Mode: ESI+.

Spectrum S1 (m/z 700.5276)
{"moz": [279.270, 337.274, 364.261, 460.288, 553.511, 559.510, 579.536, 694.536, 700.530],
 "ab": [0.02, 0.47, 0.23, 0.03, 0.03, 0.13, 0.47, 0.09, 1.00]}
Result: Ion formula C39H75NO7P+; adduct and structure open. Likely class: Glycerophospholipids. Estimated probability 1.00. Observed at 6.7 min.
Peak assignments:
279.270 C19H35O+
337.274 C21H37O3+
559.510 C37H67O3+
579.536 C37H71O4+
700.530 precursor

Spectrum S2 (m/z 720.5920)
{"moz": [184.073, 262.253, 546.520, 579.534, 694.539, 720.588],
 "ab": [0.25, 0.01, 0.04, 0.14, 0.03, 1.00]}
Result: Lipid: PC O-32:0 (C40H82NO7P, [M+H]+). Observed at 6.9 min.
Peak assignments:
184.073 C5H15NO4P+
579.534 C37H71O4+
720.588 precursor

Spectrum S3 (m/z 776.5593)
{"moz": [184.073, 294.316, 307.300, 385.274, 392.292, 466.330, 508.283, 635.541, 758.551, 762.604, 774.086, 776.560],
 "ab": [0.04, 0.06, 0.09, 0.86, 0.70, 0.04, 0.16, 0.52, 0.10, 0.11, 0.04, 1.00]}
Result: Ion formula C45H79NO7P+; adduct and structure open. Likely class: Glycerophospholipids. Estimated probability 1.00. Observed at 7.0 min.
Peak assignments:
184.073 C5H15NO4P+
294.316 C20H40N+
307.300 C21H39O+
508.283 C27H43NO6P+
635.541 C43H71O3+
758.551 C45H77NO6P+ loss of H2O
776.560 precursor

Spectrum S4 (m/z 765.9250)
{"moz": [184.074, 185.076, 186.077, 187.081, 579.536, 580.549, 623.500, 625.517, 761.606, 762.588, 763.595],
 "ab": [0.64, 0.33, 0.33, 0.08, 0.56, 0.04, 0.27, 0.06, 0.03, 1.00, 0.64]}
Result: Unassigned. Observed at 6.6 min.

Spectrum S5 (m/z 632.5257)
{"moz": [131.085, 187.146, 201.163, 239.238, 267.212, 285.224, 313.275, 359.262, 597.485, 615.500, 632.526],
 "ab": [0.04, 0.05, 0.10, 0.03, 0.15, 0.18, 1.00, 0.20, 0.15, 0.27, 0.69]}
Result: Ion formula C39H70NO5+; adduct and structure open. Estimated probability 0.99. Observed at 7.2 min.
Peak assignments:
131.085 C10H11+
201.163 C15H21+
267.212 C20H27+
313.275 C19H37O3+
597.485 C39H65O4+ loss of H2O + NH3
615.500 C39H67O5+ loss of NH3
632.526 precursor

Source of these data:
Run type: pooled QC
Project: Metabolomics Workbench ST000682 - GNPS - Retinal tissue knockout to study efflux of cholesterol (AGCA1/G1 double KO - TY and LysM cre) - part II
